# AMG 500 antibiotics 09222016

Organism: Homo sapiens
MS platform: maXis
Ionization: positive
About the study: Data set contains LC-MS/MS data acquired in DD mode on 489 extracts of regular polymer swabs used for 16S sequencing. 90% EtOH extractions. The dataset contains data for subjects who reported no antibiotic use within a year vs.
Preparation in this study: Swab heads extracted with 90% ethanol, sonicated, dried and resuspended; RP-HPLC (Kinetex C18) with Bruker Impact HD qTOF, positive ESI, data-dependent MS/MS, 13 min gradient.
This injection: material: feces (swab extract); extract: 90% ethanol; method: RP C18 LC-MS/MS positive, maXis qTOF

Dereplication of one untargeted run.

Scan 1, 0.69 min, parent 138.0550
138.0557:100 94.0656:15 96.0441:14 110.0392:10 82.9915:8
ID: Ion formula C7H8NO2+; adduct and structure open.
Assigned peaks: 138.0557 = precursor; 96.0441 = C5H6NO+ loss of C2H2O; 94.0656 = C6H8N+ loss of CO2

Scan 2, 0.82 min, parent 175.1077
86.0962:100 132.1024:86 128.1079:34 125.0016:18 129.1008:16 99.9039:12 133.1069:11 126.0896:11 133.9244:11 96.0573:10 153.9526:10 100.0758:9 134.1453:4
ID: Ion C7H15N2O3+, likely [M+H]+ of C7H14N2O3; structure open. Likely class: Carboxylic acids and derivatives.
Assigned peaks: 132.1024 = C6H14NO2+ loss of HNCO; 100.0758 = C5H10NO+ loss of C2H5NO2; 86.0962 = C5H12N+ loss of C2H3NO3
Ranked candidates for C7H14N2O3 [M+H]+: CC(C)CC(NC(N)=O)C(=O)O 43%; 2-(carbamoylamino)-3-methylpentanoic acid, CCC(C)C(NC(N)=O)C(=O)O 9%; something else 48%

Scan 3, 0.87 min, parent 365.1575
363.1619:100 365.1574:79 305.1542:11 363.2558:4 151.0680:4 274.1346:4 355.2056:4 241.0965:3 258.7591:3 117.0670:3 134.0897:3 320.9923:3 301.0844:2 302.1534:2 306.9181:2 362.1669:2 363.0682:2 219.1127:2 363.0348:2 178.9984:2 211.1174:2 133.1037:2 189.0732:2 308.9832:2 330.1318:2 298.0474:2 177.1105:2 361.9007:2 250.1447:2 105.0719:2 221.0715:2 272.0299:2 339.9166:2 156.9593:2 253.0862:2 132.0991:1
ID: No confident match or formula.

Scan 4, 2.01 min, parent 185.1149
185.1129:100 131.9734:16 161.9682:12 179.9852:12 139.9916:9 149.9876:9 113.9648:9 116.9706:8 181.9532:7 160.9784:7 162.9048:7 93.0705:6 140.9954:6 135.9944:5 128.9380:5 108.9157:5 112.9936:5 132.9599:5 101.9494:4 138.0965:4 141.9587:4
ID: Unknown.

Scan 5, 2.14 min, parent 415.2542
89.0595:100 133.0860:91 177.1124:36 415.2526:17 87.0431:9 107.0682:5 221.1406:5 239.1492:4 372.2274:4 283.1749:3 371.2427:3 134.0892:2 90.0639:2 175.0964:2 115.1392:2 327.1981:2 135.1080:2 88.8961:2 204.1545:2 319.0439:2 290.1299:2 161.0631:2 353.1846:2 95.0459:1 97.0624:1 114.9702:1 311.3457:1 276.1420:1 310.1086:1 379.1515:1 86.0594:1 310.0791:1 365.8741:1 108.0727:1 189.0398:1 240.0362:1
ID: Level 3: C18H38O10 | [M+H]+ | Nonaethylene glycol or isomer | OCCOCCOCCOCCOCCOCCOCCOCCOCCO. Belongs to Organic oxygen compounds > Organooxygen compounds.
Assigned peaks: 415.2526 = precursor; 283.1749 = C12H27O7+; 239.1492 = C10H23O6+; 177.1124 = C8H17O4+; 175.0964 = C8H15O4+; 133.0860 = C6H13O3+; 89.0595 = C4H9O2+; 87.0431 = C4H7O2+

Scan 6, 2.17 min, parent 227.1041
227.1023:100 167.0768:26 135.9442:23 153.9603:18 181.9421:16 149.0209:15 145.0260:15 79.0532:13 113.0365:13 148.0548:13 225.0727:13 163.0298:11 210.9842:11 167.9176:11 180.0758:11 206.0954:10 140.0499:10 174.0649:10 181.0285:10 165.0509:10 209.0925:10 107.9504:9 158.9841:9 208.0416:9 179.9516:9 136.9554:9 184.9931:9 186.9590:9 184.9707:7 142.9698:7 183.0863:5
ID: Unknown.

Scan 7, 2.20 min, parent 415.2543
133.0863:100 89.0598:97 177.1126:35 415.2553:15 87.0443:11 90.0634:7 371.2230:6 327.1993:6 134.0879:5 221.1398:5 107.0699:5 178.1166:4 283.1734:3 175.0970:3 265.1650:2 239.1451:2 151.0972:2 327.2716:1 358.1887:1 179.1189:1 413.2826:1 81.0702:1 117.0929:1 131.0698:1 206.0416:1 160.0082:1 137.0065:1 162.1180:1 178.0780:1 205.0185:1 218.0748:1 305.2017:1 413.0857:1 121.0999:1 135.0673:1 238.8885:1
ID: Ion formula C18H39O10+; adduct and structure open. Likely class: Organooxygen compounds. Possibly formed in the source.
Assigned peaks: 415.2553 = precursor; 327.1993 = C14H31O8+ loss of C4H8O2; 177.1126 = C8H17O4+; 133.0863 = C6H13O3+; 107.0699 = C4H11O3+; 89.0598 = C4H9O2+; 87.0443 = C4H7O2+

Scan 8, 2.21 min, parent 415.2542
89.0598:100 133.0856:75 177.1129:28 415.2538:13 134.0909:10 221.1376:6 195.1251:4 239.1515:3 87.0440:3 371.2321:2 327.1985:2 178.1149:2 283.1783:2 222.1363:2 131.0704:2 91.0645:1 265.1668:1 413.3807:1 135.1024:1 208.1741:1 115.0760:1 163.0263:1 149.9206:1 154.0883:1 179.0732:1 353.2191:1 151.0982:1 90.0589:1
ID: Ion formula C18H39O10+; adduct and structure open. Possibly formed in the source.
Assigned peaks: 415.2538 = precursor; 221.1376 = C10H21O5+; 177.1129 = C8H17O4+; 133.0856 = C6H13O3+; 89.0598 = C4H9O2+

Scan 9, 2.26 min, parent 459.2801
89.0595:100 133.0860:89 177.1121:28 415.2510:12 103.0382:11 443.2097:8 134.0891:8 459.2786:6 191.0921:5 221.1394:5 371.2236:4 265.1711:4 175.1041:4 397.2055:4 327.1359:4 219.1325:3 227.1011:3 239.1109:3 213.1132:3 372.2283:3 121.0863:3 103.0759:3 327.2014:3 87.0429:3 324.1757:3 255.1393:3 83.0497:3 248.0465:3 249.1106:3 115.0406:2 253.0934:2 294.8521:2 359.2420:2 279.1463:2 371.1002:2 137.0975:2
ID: Ion formula C20H43O11+; adduct and structure open. Likely class: Organooxygen compounds.
Assigned peaks: 459.2786 = precursor; 415.2510 = C18H39O10+ loss of C2H4O; 221.1394 = C10H21O5+; 191.0921 = C8H15O5+; 177.1121 = C8H17O4+; 133.0860 = C6H13O3+; 103.0382 = C4H7O3+; 89.0595 = C4H9O2+

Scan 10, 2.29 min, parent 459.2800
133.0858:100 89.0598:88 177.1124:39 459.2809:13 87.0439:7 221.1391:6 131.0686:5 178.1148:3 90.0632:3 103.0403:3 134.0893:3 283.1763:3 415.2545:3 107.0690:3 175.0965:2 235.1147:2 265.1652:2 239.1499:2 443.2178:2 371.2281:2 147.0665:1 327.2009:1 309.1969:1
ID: C20H42O11, [M+H]+: decaethylene glycol or an isomer (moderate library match). O(CCOCCO)CCOCCOCCOCCOCCOCCOCCOCCO. Belongs to Organic oxygen compounds / Organooxygen compounds.
Assigned peaks: 459.2809 = precursor; 415.2545 = C18H39O10+ loss of C2H4O; 371.2281 = C16H35O9+ loss of C4H8O2; 327.2009 = C14H31O8+; 283.1763 = C12H27O7+; 265.1652 = C12H25O6+; 239.1499 = C10H23O6+; 221.1391 = C10H21O5+; 177.1124 = C8H17O4+; 175.0965 = C8H15O4+; 133.0858 = C6H13O3+; 89.0598 = C4H9O2+; 87.0439 = C4H7O2+

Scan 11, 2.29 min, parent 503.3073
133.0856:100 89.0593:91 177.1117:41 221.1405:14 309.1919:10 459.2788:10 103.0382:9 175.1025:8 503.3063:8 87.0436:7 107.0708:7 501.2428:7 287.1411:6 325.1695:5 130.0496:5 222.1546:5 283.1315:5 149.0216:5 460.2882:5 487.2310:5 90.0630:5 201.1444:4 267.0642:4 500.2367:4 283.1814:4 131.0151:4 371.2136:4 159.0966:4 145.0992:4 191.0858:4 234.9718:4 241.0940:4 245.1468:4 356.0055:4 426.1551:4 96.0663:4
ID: Formula C22H46O12, ion [M+H]+. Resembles undecaethylene glycol (OCCOCCOCCOCCOCCOCCOCCOCCOCCOCCOCCO) but not peak for peak; possibly an isomer. (Organic oxygen compounds / Organooxygen compounds).
Assigned peaks: 503.3063 = precursor; 177.1117 = C8H17O4+; 133.0856 = C6H13O3+; 107.0708 = C4H11O3+; 89.0593 = C4H9O2+; 87.0436 = C4H7O2+

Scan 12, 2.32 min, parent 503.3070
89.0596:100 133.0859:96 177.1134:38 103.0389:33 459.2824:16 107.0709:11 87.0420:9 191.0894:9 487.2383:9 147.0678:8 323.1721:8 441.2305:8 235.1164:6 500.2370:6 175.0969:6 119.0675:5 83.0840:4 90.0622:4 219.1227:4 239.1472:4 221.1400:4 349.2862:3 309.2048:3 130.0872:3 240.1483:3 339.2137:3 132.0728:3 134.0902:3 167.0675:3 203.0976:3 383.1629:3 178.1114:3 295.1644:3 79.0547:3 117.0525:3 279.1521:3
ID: undecaethylene glycol, OCCOCCOCCOCCOCCOCCOCCOCCOCCOCCOCCO; C22H46O12, [M+H]+. No standard was run. Likely class: Organooxygen compounds.
Assigned peaks: 459.2824 = C20H43O11+ loss of C2H4O; 441.2305 = C19H37O11+ loss of C3H10O; 235.1164 = C10H19O6+; 175.0969 = C8H15O4+; 133.0859 = C6H13O3+; 107.0709 = C4H11O3+; 103.0389 = C4H7O3+; 89.0596 = C4H9O2+
Ranked candidates for C22H46O12 [M+H]+: undecaethylene glycol, OCCOCCOCCOCCOCCOCCOCCOCCOCCOCCOCCO 91%; something else 9%

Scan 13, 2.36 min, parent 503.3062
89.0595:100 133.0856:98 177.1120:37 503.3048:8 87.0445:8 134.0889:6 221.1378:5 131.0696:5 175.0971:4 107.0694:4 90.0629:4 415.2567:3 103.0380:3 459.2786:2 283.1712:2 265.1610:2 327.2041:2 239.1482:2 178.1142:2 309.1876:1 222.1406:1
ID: Putatively undecaethylene glycol (C22H46O12, [M+H]+): O(CCOCCOCCO)CCOCCOCCOCCOCCOCCOCCOCCO.
Assigned peaks: 503.3048 = precursor; 239.1482 = C10H23O6+; 221.1378 = C10H21O5+; 177.1120 = C8H17O4+; 175.0971 = C8H15O4+; 133.0856 = C6H13O3+; 131.0696 = C6H11O3+; 107.0694 = C4H11O3+; 89.0595 = C4H9O2+; 87.0445 = C4H7O2+

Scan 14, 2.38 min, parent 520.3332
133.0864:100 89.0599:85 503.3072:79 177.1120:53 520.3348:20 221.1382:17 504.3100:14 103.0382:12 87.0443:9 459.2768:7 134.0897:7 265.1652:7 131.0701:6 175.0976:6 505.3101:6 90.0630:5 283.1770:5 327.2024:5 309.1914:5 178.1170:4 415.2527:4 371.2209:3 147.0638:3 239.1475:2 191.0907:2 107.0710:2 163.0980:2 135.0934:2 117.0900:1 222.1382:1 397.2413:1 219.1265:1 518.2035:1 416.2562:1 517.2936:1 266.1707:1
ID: Level 3: C22H46O12 | [M+NH4]+ | undecaethylene glycol or isomer | OCCOCCOCCOCCOCCOCCOCCOCCOCCOCCOCCO.
Assigned peaks: 520.3348 = precursor; 503.3072 = C22H47O12+ loss of NH3; 221.1382 = C10H21O5+; 177.1120 = C8H17O4+; 133.0864 = C6H13O3+; 131.0701 = C6H11O3+; 89.0599 = C4H9O2+; 87.0443 = C4H7O2+

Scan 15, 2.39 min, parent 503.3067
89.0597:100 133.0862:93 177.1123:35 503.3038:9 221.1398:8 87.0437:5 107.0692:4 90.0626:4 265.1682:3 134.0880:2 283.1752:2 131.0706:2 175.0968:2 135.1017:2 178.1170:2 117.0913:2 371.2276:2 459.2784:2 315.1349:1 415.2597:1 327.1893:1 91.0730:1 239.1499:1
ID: [M+H]+, C22H46O12, OCCOCCOCCOCCOCCOCCOCCOCCOCCOCCOCCO, undecaethylene glycol [level 2]. Compound class: Organic oxygen compounds > Organooxygen compounds. Co-elutes with 14, which gives this ion as a fragment: possibly formed in the source.
Assigned peaks: 503.3038 = precursor; 283.1752 = C12H27O7+; 239.1499 = C10H23O6+; 177.1123 = C8H17O4+; 175.0968 = C8H15O4+; 135.1017 = C6H15O3+; 133.0862 = C6H13O3+; 131.0706 = C6H11O3+; 117.0913 = C6H13O2+; 107.0692 = C4H11O3+; 89.0597 = C4H9O2+; 87.0437 = C4H7O2+

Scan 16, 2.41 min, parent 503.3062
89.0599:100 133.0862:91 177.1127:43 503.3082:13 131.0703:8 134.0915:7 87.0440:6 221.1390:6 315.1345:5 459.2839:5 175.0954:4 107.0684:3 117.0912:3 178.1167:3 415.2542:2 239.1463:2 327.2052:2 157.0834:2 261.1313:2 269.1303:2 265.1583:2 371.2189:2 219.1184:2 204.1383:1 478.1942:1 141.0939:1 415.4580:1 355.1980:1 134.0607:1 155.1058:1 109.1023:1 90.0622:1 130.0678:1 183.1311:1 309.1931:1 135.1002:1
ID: undecaethylene glycol, C22H46O12, [M+H]+, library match (level 2). SMILES OCCOCCOCCOCCOCCOCCOCCOCCOCCOCCOCCO Co-elutes with 14, which gives this ion as a fragment: possibly formed in the source.
Assigned peaks: 503.3082 = precursor; 221.1390 = C10H21O5+; 177.1127 = C8H17O4+; 175.0954 = C8H15O4+; 133.0862 = C6H13O3+; 131.0703 = C6H11O3+; 117.0912 = C6H13O2+; 89.0599 = C4H9O2+; 87.0440 = C4H7O2+

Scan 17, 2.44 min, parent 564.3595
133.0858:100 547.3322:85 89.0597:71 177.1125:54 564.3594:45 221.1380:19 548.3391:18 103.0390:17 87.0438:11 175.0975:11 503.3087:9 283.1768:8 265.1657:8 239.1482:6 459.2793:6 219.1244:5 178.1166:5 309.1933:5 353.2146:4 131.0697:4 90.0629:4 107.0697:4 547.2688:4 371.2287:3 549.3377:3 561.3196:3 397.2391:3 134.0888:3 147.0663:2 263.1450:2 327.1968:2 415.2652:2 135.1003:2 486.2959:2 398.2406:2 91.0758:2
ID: Formula C24H50O13, ion [M+NH4]+. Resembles dodecaethylene glycol (OCCOCCOCCOCCOCCOCCOCCOCCOCCOCCOCCOCCO) but not peak for peak; possibly an isomer. Belongs to Organic oxygen compounds / Organooxygen compounds.
Assigned peaks: 564.3594 = precursor; 547.3322 = C24H51O13+ loss of NH3; 265.1657 = C12H25O6+; 221.1380 = C10H21O5+; 177.1125 = C8H17O4+; 175.0975 = C8H15O4+; 133.0858 = C6H13O3+; 131.0697 = C6H11O3+; 91.0758 = C4H11O2+; 89.0597 = C4H9O2+; 87.0438 = C4H7O2+

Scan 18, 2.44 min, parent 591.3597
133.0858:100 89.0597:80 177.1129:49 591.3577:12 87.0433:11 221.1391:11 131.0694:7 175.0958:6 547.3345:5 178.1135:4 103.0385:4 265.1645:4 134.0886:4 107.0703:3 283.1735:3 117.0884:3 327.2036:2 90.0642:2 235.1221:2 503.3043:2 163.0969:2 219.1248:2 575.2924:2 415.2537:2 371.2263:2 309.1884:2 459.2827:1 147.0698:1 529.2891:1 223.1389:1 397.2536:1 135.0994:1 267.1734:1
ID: [M+H]+ of HO-PEG13-OH (C26H54O14); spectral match. OCCOCCOCCOCCOCCOCCOCCOCCOCCOCCOCCOCCOCCO.
Assigned peaks: 591.3577 = precursor; 265.1645 = C12H25O6+; 221.1391 = C10H21O5+; 177.1129 = C8H17O4+; 175.0958 = C8H15O4+; 133.0858 = C6H13O3+; 131.0694 = C6H11O3+; 89.0597 = C4H9O2+; 87.0433 = C4H7O2+
